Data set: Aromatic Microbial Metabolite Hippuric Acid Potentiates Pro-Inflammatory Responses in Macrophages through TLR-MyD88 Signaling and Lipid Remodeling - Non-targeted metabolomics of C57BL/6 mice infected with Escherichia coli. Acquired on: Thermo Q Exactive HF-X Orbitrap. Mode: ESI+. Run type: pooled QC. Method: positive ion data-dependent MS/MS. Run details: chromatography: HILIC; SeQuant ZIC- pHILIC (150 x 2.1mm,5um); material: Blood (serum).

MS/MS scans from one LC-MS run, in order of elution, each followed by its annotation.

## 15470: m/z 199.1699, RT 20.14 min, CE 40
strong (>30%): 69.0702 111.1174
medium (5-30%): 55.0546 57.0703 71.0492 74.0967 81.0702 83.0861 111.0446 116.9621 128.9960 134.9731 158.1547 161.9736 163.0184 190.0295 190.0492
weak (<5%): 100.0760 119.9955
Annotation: The ion is C12H23O2+.
Fragment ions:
  111.1174 C8H15+
  83.0861 C6H11+
  81.0702 C6H9+
  71.0492 C4H7O+
  69.0702 C5H9+
  57.0703 C4H9+
  55.0546 C4H7+

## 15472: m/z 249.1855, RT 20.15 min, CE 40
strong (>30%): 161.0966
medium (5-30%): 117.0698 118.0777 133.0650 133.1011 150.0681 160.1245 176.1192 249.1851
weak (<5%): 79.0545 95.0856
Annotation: The ion is C16H25O2+.
Fragment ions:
  249.1851 C16H25O2+ (precursor)
  176.1192 C12H16O+•
  161.0966 C11H13O+
  150.0681 C9H10O2+•
  133.1011 C10H13+
  133.0650 C9H9O+
  118.0777 C9H10+•
  117.0698 C9H9+
  95.0856 C7H11+
  79.0545 C6H7+

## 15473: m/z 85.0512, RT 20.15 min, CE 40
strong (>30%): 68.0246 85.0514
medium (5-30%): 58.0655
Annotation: C2H5N4+; most likely C2H4N4 as [M+H]+. No structure assigned.
Candidates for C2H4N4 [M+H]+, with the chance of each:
  Cyanoguanidine, N#CNC(=N)N 0.16
  Amitrole, Nc1ncn[nH]1 0.04
  not listed 0.80

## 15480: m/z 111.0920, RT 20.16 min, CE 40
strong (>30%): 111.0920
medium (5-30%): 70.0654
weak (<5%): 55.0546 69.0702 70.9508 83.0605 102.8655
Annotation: The ion is C6H11N2+.
Fragment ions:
  111.0920 C6H11N2+ (precursor)
  83.0605 C4H7N2+
  70.0654 C4H8N+
  69.0702 C5H9+
  55.0546 C4H7+

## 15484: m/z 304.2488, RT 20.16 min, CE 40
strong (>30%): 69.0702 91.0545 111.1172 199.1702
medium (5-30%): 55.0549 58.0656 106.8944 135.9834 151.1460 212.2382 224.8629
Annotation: The ion is C16H34NO4+. Class: Carboxylic acids and derivatives.
Fragment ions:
  212.2382 C14H30N+
  199.1702 C12H23O2+
  111.1172 C8H15+
  91.0545 C7H7+
  69.0702 C5H9+
  55.0549 C4H7+

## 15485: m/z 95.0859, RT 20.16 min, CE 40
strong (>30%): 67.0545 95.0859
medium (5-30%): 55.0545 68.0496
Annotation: The ion is C7H11+.
Fragment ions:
  95.0859 C7H11+ (precursor)
  67.0545 C5H7+
  55.0545 C4H7+

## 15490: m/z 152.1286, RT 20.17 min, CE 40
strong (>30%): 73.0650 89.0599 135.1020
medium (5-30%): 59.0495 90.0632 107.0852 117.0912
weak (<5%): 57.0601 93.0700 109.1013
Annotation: C6H18NO3+; most likely C6H14O3 as [M+NH4]+. No structure assigned.
Candidates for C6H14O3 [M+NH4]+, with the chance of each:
  2-(2-Ethoxyethoxy)ethanol, CCOCCOCCO 0.60
  not listed 0.40
Fragment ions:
  135.1020 C6H15O3+
  117.0912 C6H13O2+
  89.0599 C4H9O2+
  73.0650 C4H9O+
  59.0495 C3H7O+

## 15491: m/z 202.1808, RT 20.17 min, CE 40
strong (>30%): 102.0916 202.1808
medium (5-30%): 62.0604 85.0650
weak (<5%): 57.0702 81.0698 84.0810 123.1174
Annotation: Neutral formula C11H23NO2 ([M+H]+); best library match 4-Hydroxy-1-(2-hydroxyethyl)-2,2,6,6-tetramethylpiperidine, SMILES CC1(C)CC(O)CC(C)(C)N1CCO. Stereochemistry is not determined.
Fragment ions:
  202.1808 C11H24NO2+ (precursor)
  123.1174 C9H15+
  102.0916 C5H12NO+
  85.0650 C5H9O+
  84.0810 C5H10N+ tetrahydropyridinium (piperidine type)
  81.0698 C6H9+
  62.0604 C2H8NO+
  57.0702 C4H9+

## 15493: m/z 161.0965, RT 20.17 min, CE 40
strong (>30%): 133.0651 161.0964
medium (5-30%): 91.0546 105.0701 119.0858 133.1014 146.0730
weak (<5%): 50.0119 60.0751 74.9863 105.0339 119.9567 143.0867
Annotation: The ion is C11H13O+.
Fragment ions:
  161.0964 C11H13O+ (precursor)
  146.0730 C10H10O+•
  143.0867 C11H11+
  133.1014 C10H13+
  133.0651 C9H9O+
  119.0858 C9H11+
  105.0701 C8H9+
  105.0339 C7H5O+
  91.0546 C7H7+

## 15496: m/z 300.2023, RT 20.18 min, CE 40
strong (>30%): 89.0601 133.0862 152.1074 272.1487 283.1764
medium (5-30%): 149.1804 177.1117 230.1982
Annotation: The ion is C12H30NO7+.
Fragment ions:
  283.1764 C12H27O7+
  152.1074 C9H14NO+
  133.0862 C6H13O3+
  89.0601 C4H9O2+

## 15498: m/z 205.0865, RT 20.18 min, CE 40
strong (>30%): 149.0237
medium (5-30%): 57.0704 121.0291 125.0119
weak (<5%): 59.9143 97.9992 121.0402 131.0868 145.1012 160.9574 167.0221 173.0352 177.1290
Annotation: The ion is C12H13O3+.
Fragment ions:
  149.0237 C8H5O3+
  121.0291 C7H5O2+
  57.0704 C4H9+

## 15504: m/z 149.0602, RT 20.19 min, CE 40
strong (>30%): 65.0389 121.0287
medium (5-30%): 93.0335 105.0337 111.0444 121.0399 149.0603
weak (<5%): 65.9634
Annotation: The ion is C9H9O2+.
Candidates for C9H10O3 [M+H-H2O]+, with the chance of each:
  Ethyl salicylate, CCOC(=O)c1ccccc1O 0.23
  2-Ethoxybenzoic acid, CCOc1ccccc1C(=O)O 0.03
  not listed 0.74
Fragment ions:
  149.0603 C9H9O2+ (precursor)
  121.0287 C7H5O2+
  111.0444 C6H7O2+
  105.0337 C7H5O+
  93.0335 C6H5O+
  65.0389 C5H5+

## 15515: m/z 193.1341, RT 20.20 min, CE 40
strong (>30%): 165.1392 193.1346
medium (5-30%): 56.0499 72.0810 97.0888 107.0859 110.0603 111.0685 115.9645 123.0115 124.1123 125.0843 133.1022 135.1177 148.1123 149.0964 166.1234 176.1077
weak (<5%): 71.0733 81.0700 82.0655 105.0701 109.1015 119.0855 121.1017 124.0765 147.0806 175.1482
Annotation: The ion is C11H17N2O+.
Fragment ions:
  193.1346 C11H17N2O+ (precursor)
  176.1077 C11H14NO+
  166.1234 C10H16NO+
  165.1392 C10H17N2+
  149.0964 C10H13O+
  148.1123 C10H14N+
  147.0806 C10H11O+
  135.1177 C10H15+
  133.1022 C10H13+
  124.1123 C8H14N+
  124.0765 C7H10NO+
  121.1017 C9H13+
  119.0855 C9H11+
  110.0603 C6H8NO+
  109.1015 C8H13+
  107.0859 C8H11+
  105.0701 C8H9+
  82.0655 C5H8N+
  81.0700 C6H9+
  72.0810 C4H10N+
  56.0499 C3H6N+

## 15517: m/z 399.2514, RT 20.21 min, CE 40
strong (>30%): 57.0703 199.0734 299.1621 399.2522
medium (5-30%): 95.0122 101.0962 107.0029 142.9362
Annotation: Tri(butoxyethyl)phosphate, CCCCOCCOP(=O)(OCCOCCCC)OCCOCCCC or a close isomer (C18H39O7P, [M+H]+).
Candidates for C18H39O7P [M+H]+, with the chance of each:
  Tri(butoxyethyl)phosphate, CCCCOCCOP(=O)(OCCOCCCC)OCCOCCCC 0.40
  tris[2-(2-methylpropoxy)ethyl] phosphate, CC(C)COCCOP(=O)(OCCOCC(C)C)OCCOCC(C)C 0.04
  not listed 0.56
Fragment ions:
  399.2522 C18H40O7P+ (precursor)
  299.1621 C12H28O6P+
  199.0734 C6H16O5P+
  101.0962 C6H13O+
  95.0122 C5H3O2+
  57.0703 C4H9+

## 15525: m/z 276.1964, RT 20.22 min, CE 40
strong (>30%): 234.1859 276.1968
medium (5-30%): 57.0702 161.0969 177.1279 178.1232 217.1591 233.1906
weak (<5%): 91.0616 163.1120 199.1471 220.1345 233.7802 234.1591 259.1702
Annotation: The ion is C17H26NO2+.
Candidates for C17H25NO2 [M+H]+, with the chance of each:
  CC(C)(C)c1cc(C2CC(=O)N2)cc(C(C)(C)C)c1O (in silico) 0.10
  3-(3,5-ditert-butyl-2-hydroxyphenyl)prop-2-enamide, CC(C)(C)c1cc(C=CC(N)=O)c(O)c(C(C)(C)C)c1 0.03
  not listed 0.87
Fragment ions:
  276.1968 C17H26NO2+ (precursor)
  234.1859 C15H24NO+
  233.1906 C16H25O+
  220.1345 C13H18NO2+
  217.1591 C15H21O+
  178.1232 C11H16NO+
  177.1279 C12H17O+
  163.1120 C11H15O+
  161.0969 C11H13O+
  57.0702 C4H9+

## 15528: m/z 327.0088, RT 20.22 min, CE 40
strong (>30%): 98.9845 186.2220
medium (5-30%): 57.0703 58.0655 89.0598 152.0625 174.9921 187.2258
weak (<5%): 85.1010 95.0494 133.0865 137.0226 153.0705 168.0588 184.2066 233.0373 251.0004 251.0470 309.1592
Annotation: The ion is C9H19Cl3O4P+.
Candidates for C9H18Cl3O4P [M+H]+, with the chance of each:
  Tris(1-chloro-2-propyl)phosphate, CC(CCl)OP(=O)(OC(C)CCl)OC(C)CCl 0.28
  bis(1-chloropropan-2-yl) 2-chloropropyl phosphate, CC(Cl)COP(=O)(OC(C)CCl)OC(C)CCl 0.05
  Tris(2-chloropropyl) phosphate, CC(Cl)COP(=O)(OCC(C)Cl)OCC(C)Cl 0.04
  not listed 0.63
Fragment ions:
  57.0703 C4H9+

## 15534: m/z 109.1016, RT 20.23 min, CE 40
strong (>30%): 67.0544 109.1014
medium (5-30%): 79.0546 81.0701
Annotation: The ion is C8H13+.
Fragment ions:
  109.1014 C8H13+ (precursor)
  81.0701 C6H9+
  79.0546 C6H7+
  67.0544 C5H7+

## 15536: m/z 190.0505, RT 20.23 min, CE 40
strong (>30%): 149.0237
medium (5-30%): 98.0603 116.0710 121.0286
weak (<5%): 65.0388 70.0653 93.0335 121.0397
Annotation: Tentative composition C10H8NO3+.
Fragment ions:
  149.0237 C8H5O3+
  121.0286 C7H5O2+

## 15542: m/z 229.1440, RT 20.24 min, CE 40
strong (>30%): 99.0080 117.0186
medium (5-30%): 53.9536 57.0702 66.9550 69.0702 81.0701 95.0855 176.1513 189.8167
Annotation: C12H21O4+; most likely C12H20O4 as [M+H]+. No structure assigned.
Candidates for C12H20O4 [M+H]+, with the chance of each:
  bis(2-methylpropyl) (E)-but-2-enedioate, CC(C)COC(=O)C=CC(=O)OCC(C)C 0.19
  Dibutyl maleate, CCCCOC(=O)C=CC(=O)OCCCC 0.10
  bis(2-methylpropyl) 2-methylidenepropanedioate, C=C(C(=O)OCC(C)C)C(=O)OCC(C)C 0.04
  not listed 0.67
Fragment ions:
  117.0186 C4H5O4+
  99.0080 C4H3O3+
  95.0855 C7H11+
  81.0701 C6H9+
  69.0702 C5H9+
  57.0702 C4H9+

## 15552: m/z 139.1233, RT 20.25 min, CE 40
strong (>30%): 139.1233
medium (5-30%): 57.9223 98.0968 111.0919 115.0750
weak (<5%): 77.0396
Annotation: The ion is C8H15N2+.
Fragment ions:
  139.1233 C8H15N2+ (precursor)
  111.0919 C6H11N2+
  98.0968 C6H12N+

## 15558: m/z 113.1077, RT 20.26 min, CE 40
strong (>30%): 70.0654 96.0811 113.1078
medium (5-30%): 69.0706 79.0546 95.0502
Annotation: The ion is C6H13N2+.
Fragment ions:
  113.1078 C6H13N2+ (precursor)
  96.0811 C6H10N+
  70.0654 C4H8N+
  69.0706 C5H9+

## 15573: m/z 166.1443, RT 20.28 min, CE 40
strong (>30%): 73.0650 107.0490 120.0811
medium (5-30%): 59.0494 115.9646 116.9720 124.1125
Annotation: C7H20NO3+; most likely C7H16O3 as [M+NH4]+. No structure assigned. Class: Organooxygen compounds.
Candidates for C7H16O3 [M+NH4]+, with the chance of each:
  1-(1-methoxypropan-2-yloxy)propan-2-ol, COCC(C)OCC(C)O 0.13
  1-(2-methoxypropoxy)propan-2-ol, COC(C)COCC(C)O 0.04
  2-(1-methoxypropan-2-yloxy)propan-1-ol, COCC(C)OC(C)CO 0.04
  1-ethoxy-2-(2-methoxyethoxy)ethane, CCOCCOCCOC 0.03
  not listed 0.76
Fragment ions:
  73.0650 C4H9O+
  59.0494 C3H7O+
